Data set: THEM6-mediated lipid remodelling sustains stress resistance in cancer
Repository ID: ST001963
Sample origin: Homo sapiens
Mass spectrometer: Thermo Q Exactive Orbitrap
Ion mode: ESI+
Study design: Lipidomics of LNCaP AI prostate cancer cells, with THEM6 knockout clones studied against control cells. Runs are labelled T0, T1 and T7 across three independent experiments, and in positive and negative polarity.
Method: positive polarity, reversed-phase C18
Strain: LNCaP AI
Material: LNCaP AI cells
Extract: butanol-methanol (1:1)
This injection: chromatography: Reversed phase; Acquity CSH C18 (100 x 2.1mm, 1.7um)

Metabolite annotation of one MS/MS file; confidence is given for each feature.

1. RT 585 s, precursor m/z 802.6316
184.0735 / 100 [C5H15NO4P+]
PC 37:1, C45H88NO8P, [M+H]+; phosphatidylcholine by its class-specific fragments.

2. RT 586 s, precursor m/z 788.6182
184.0735 / 100 [C5H15NO4P+]
788.6161 / 3 [C44H87NO8P+ precursor]
[M+H]+ of PC 36:1, C44H86NO8P. (p = 0.97)

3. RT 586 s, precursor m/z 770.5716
629.5516 / 100 [C41H73O4+]
341.3049 / 51 [C21H41O3+]
184.0734 / 24 [C5H15NO4P+]
71.0856 / 5 [C5H11+]
95.0858 / 4 [C7H11+]
88.1121 / 4
590.3478 / 3
97.1009 / 3
121.1021 / 3
205.1957 / 3
Ion formula C43H81NO8P+; adduct and structure open. (p = 1.00)

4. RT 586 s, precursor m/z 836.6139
146.9823 / 100 [C2H5NaO4P+]
653.5427 / 88
777.5355 / 55
836.6117 / 29 [C46H88NNaO8P+ precursor]
631.5688 / 22
320.2415 / 16
184.0738 / 15
238.1847 / 14
461.5151 / 14
92.9465 / 12
[M+Na]+ of PC 38:2, C46H88NO8P. This ion alone may not settle the call. (p = 0.92)

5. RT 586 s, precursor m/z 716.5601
339.2887 / 100 [C21H39O3+]
353.3062 / 38 [C22H41O3+]
378.2760 / 30 [C19H41NO4P+]
548.2941 / 19
71.0428 / 18
87.9123 / 17
329.9952 / 17
442.3432 / 17 [C25H49NO3P+]
154.0390 / 16
316.1416 / 16
Ion formula C40H79NO7P+; adduct and structure open. Likely class: Glycerophospholipids. (p = 1.00)

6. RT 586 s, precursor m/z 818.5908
633.5819 / 100 [C41H77O4+]
184.0733 / 64
185.0772 / 30
186.0787 / 12
397.3716 / 9
748.4507 / 7
619.0063 / 6
359.9445 / 6
59.0155 / 5
Lipid: PS 38:1 (C44H84NO10P, [M+H]+).

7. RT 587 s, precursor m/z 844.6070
659.5966 / 100 [C43H79O4+]
184.0737 / 8
459.7784 / 5
95.0858 / 5 [C7H11+]
372.1693 / 5
614.7429 / 4
123.1171 / 4 [C9H15+]
147.9571 / 4
88.1119 / 4 [C5H14N+]
371.0966 / 4
151.0939 / 4
Fragments are those of a phosphatidylserine. Mass fits PS 40:2, C46H86NO10P, as [M+H]+. Sum composition; the individual chains are not resolved.

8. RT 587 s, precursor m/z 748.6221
184.0734 / 100 [C5H15NO4P+]
607.5570 / 32
606.5510 / 5
Level 3: PC O-34:0 | C42H86NO7P | [M+H]+.

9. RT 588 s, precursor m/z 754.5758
391.3205 / 100 [C25H43O3+]
363.2892 / 69 [C23H39O3+]
364.2602 / 24 [C18H39NO4P+]
392.2913 / 18 [C20H43NO4P+]
81.0699 / 10 [C6H9+]
95.0856 / 10 [C7H11+]
121.1011 / 7 [C9H13+]
365.3051 / 7 [C23H41O3+]
67.0544 / 7 [C5H7+]
109.1012 / 6 [C8H13+]
93.0699 / 5 [C7H9+]
135.1168 / 5 [C10H15+]
266.2842 / 5 [C18H36N+]
83.0855 / 5 [C6H11+]
107.0856 / 5 [C8H11+]
279.2676 / 5 [C19H35O+]
69.0701 / 4 [C5H9+]
613.5547 / 4
Ion formula C43H81NO7P+; adduct and structure open. (p = 1.00)

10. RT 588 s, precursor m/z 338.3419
338.3417 / 100 [C22H44NO+ precursor]
97.1012 / 31 [C7H13+]
321.3155 / 28 [C22H41O+]
83.0856 / 26 [C6H11+]
303.3044 / 22 [C22H39+]
111.1168 / 15 [C8H15+]
81.0700 / 13 [C6H9+]
95.0856 / 13 [C7H11+]
69.0700 / 12 [C5H9+]
57.0703 / 11 [C4H9+]
135.1167 / 11 [C10H15+]
109.1013 / 10 [C8H13+]
123.1169 / 9 [C9H15+]
128.1069 / 9 [C7H14NO+]
121.1013 / 9 [C9H13+]
85.1012 / 8 [C6H13+]
149.1329 / 8 [C11H17+]
71.0856 / 8 [C5H11+]
[M+H]+ of FA 22:1 amide, C22H43NO; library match, given at the level the spectrum supports.

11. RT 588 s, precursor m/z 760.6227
184.0735 / 100 [C5H15NO4P+]
[M+H]+ of PC O-35:1, C43H86NO7P. (p = 0.93)

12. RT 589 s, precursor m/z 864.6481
184.0734 / 100 [C5H15NO4P+]
Level 3: PC 42:5 | C50H90NO8P | [M+H]+.

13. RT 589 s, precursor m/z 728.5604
339.2898 / 100 [C21H39O3+]
337.2733 / 99 [C21H37O3+]
365.3036 / 60 [C23H41O3+]
392.2921 / 55 [C20H43NO4P+]
455.3378 / 22
581.9297 / 21
95.0854 / 18 [C7H11+]
227.1291 / 16
345.2683 / 15
109.1023 / 14
57.0701 / 14 [C4H9+]
294.3125 / 13
81.0699 / 13 [C6H9+]
64.8910 / 13
263.9874 / 12
81.9586 / 12
54.0292 / 10
Ion formula C41H79NO7P+; adduct and structure open. Likely class: Glycerophospholipids. (p = 0.99)

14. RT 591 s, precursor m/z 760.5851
184.0734 / 100 [C5H15NO4P+]
Likely formula C42H82NO8P ([M+H]+, ion C42H83NO8P+). Likely class: Glycerophospholipids. (p = 0.91)

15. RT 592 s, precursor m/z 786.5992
184.0734 / 100 [C5H15NO4P+]
185.0770 / 7
Level 3: PC 36:2 | C44H84NO8P | [M+H]+.

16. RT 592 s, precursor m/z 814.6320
184.0735 / 100 [C5H15NO4P+]
Likely formula C46H88NO8P ([M+H]+, ion C46H89NO8P+). Likely class: Glycerophospholipids. (p = 1.00)

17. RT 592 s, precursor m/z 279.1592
149.0234 / 100 [C8H5O3+]
57.0702 / 5 [C4H9+]
Likely formula C16H22O4 ([M+H]+, ion C16H23O4+). Likely class: Benzene and substituted derivatives. (p = 0.81).
Candidates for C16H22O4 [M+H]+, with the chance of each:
Dibutyl phthalate, CCCCOC(=O)c1ccccc1C(=O)OCCCC, p=41%
Octyl hydrogen phthalate, CCCCCCCCOC(=O)c1ccccc1C(=O)O, p=11%
Diisobutyl phthalate, CC(C)COC(=O)c1ccccc1C(=O)OCC(C)C, p=7%
Butyl isobutyl phthalate, CCCCOC(=O)c1ccccc1C(=O)OCC(C)C, p=5%
other, p=36%

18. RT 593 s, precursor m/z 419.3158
149.0235 / 100 [C8H5O3+]
71.0858 / 87 [C5H11+]
85.1013 / 57 [C6H13+]
57.0702 / 29 [C4H9+]
207.0998 / 7
127.1486 / 7 [C9H19+]
167.0339 / 4
87.9459 / 3
107.0487 / 3
Precursor ion composition C26H43O4+; no structure assigned.

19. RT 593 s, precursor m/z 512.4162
133.0859 / 100 [C6H13O3+]
89.0596 / 95 [C4H9O2+]
327.2003 / 75 [C14H31O8+]
177.1123 / 53 [C8H17O4+]
59.0607 / 24
256.2635 / 21 [C16H34NO+]
283.2633 / 18
71.0856 / 16 [C5H11+]
505.9172 / 11
65.0035 / 9
129.0541 / 9 [C6H9O3+]
73.9590 / 9
Ion formula C26H58NO8+; adduct and structure open. (p = 0.99)

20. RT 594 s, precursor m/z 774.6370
184.0734 / 100 [C5H15NO4P+]
633.5731 / 35
632.5681 / 4
631.5646 / 4 [C41H75O4+]
774.6314 / 3 [C44H89NO7P+ precursor]
[M+H]+ of PC O-36:1, C44H88NO7P (rule-based lipid annotation).

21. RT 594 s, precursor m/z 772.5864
631.5665 / 100 [C41H75O4+]
184.0733 / 20 [C5H15NO4P+]
95.0857 / 5 [C7H11+]
632.5691 / 5
293.2836 / 4 [C20H37O+]
83.0856 / 4
81.0700 / 4
265.2527 / 4
97.1012 / 3
Ion formula C43H83NO8P+; adduct and structure open. (p = 1.00)

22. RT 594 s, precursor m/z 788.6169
184.0735 / 100 [C5H15NO4P+]
Likely formula C44H86NO8P ([M+H]+, ion C44H87NO8P+). (p = 0.99)

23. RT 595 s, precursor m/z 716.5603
339.2892 / 100 [C21H39O3+]
378.2761 / 29 [C19H41NO4P+]
88.1122 / 28 [C5H14N+]
353.3054 / 22 [C22H41O3+]
540.4174 / 19 [C31H59NO4P+]
705.6047 / 19
222.1274 / 18 [C16H16N+]
294.0356 / 18
239.1031 / 17
53.0590 / 16
Best ion formula, uncertain: C40H79NO7P+.

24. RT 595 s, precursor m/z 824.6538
184.0732 / 100 [C5H15NO4P+]
683.5765 / 8 [C41H80O5P+]
Lipid: PC O-40:4 (C48H90NO7P, [M+H]+).

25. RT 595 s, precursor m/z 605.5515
605.5526 / 100 [C39H73O4+ precursor]
95.0857 / 13 [C7H11+]
83.0856 / 12 [C6H11+]
109.1013 / 12 [C8H13+]
57.0703 / 11 [C4H9+]
97.1017 / 10 [C7H13+]
81.0699 / 9 [C6H9+]
85.1011 / 9 [C6H13+]
69.0703 / 8 [C5H9+]
303.6979 / 8
346.3293 / 7
71.0859 / 7 [C5H11+]
52.0390 / 6
Ion formula C39H73O4+; adduct and structure open. (p = 0.99)

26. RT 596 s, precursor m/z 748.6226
184.0735 / 100 [C5H15NO4P+]
607.5582 / 48
606.5511 / 4
748.6187 / 3 [C42H87NO7P+ precursor]
ether phosphatidylcholine; PC O-34:0; C42H86NO7P; [M+H]+. Sum composition; the individual chains are not resolved.

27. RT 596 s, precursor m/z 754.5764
391.3205 / 100 [C25H43O3+]
363.2888 / 84 [C23H39O3+]
364.2609 / 28 [C18H39NO4P+]
392.2915 / 20 [C20H43NO4P+]
81.0701 / 18 [C6H9+]
121.1010 / 8 [C9H13+]
67.0543 / 8 [C5H7+]
95.0856 / 8 [C7H11+]
365.3026 / 7
651.8859 / 5
135.1168 / 5 [C10H15+]
69.0701 / 5 [C5H9+]
294.3199 / 5
266.2854 / 5 [C18H36N+]
105.0698 / 4 [C8H9+]
642.8184 / 4
83.0858 / 4 [C6H11+]
279.0363 / 4
Ion formula C43H81NO7P+; adduct and structure open. (p = 1.00)

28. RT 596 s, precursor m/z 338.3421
338.3415 / 100 [C22H44NO+ precursor]
321.3154 / 37 [C22H41O+]
97.1012 / 27 [C7H13+]
303.3043 / 26 [C22H39+]
83.0856 / 22 [C6H11+]
111.1170 / 17 [C8H15+]
95.0856 / 16 [C7H11+]
135.1167 / 16 [C10H15+]
57.0702 / 13 [C4H9+]
69.0700 / 13 [C5H9+]
81.0699 / 12 [C6H9+]
149.1324 / 11 [C11H17+]
109.1012 / 11 [C8H13+]
121.1013 / 11 [C9H13+]
71.0856 / 10 [C5H11+]
114.0914 / 9 [C6H12NO+]
123.1167 / 9 [C9H15+]
128.1069 / 8 [C7H14NO+]
[M+H]+ of FA 22:1 amide, C22H43NO; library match, given at the level the spectrum supports.

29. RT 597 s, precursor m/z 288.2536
106.0864 / 100 [C4H12NO2+]
88.0758 / 49 [C4H10NO+]
288.2534 / 28 [C16H34NO3+ precursor]
227.2010 / 19 [C14H27O2+]
[M+H]+, C16H33NO3, CCCCCCCCCCCC(=O)N(CCO)CCO, Lauryl diethanolamide [level 2] The spectrum does not place double bonds or branches.
